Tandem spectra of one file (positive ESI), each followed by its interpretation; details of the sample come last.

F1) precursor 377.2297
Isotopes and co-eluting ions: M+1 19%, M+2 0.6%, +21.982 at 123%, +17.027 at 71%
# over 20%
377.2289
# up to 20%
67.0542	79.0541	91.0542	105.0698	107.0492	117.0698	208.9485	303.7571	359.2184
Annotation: Best ion formula, uncertain: C20H34NaO5+. Class: Fatty Acyls. Retention time: 489 s. Energy setting: 40.
Peak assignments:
- 377.2289 C20H34NaO5+ (precursor)
- 359.2184 C20H32NaO4+ (loss of H2O)
- 117.0698 C9H9+
- 107.0492 C7H7O+
- 105.0698 C8H9+
- 91.0542 C7H7+
- 79.0541 C6H7+
- 67.0542 C5H7+
Ranked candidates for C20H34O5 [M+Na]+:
- dinoprost, CCCCCC(O)C=CC1C(O)CC(O)C1CC=CCCCC(=O)O: 0.14
- alprostadil, CCCCCC(O)C=CC1C(O)CC(=O)C1CCCCCCC(=O)O: 0.04
- PGD1, CCCCCC(O)C=CC1C(=O)CC(O)C1CCCCCCC(=O)O: 0.04
- something else: 0.78

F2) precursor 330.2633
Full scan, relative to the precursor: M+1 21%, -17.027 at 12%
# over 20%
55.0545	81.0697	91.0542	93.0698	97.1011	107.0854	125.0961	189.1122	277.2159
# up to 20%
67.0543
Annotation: Ion C18H36NO4+, likely [M+NH4]+ of C18H32O4; structure open. Retention time: 489 s. Energy setting: 40.
Peak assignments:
- 277.2159 C18H29O2+ (loss of 2 H2O + NH3)
- 189.1122 C9H17O4+ (loss of C9H19N)
- 125.0961 C8H13O+
- 107.0854 C8H11+
- 97.1011 C7H13+
- 93.0698 C7H9+
- 91.0542 C7H7+
- 81.0697 C6H9+
- 67.0543 C5H7+
- 55.0545 C4H7+

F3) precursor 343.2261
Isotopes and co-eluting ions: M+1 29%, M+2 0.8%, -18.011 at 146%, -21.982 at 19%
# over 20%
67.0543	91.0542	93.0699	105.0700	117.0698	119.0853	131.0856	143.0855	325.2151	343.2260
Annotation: The ion is C22H31O3+. Retention time: 489 s. Energy setting: 40.
Peak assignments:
- 343.2260 C22H31O3+ (precursor)
- 325.2151 C22H29O2+ (loss of H2O)
- 143.0855 C11H11+
- 131.0856 C10H11+
- 119.0853 C9H11+
- 117.0698 C9H9+
- 105.0700 C8H9+
- 93.0699 C7H9+
- 91.0542 C7H7+
- 67.0543 C5H7+

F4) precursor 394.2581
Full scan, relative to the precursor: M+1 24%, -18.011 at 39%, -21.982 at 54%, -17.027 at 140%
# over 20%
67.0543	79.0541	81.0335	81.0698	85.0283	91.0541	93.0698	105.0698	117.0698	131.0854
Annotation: The ion is C22H36NO5+. Retention time: 490 s. Energy setting: 40.
Peak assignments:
- 131.0854 C10H11+
- 117.0698 C9H9+
- 105.0698 C8H9+
- 93.0698 C7H9+
- 91.0541 C7H7+
- 85.0283 C4H5O2+
- 81.0698 C6H9+
- 81.0335 C5H5O+
- 79.0541 C6H7+
- 67.0543 C5H7+

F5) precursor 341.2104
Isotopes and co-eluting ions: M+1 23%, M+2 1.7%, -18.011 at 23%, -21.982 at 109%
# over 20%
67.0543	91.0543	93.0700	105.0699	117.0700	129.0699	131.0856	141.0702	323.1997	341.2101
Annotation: The ion is C22H29O3+. Retention time: 490 s. Energy setting: 40.
Peak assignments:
- 341.2101 C22H29O3+ (precursor)
- 323.1997 C22H27O2+ (loss of H2O)
- 141.0702 C11H9+
- 131.0856 C10H11+
- 129.0699 C10H9+
- 117.0700 C9H9+
- 105.0699 C8H9+
- 93.0700 C7H9+
- 91.0543 C7H7+
- 67.0543 C5H7+

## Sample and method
Sample origin: Homo sapiens
MS platform: Thermo Q Exactive HF-X Orbitrap
Sample metadata: material: monocytes (cultured cells); treatment: beta-glucan; method: reversed phase C18, positive mode; sample source: Cultured cells; chromatography: Reversed phase; ACQUITY UPLC BEH C18 (100 x 2.1mm,1.7um)
Data set: Lactate activates trained immunity by fueling the tricarboxylic acid cycle and regulating histone lactylation
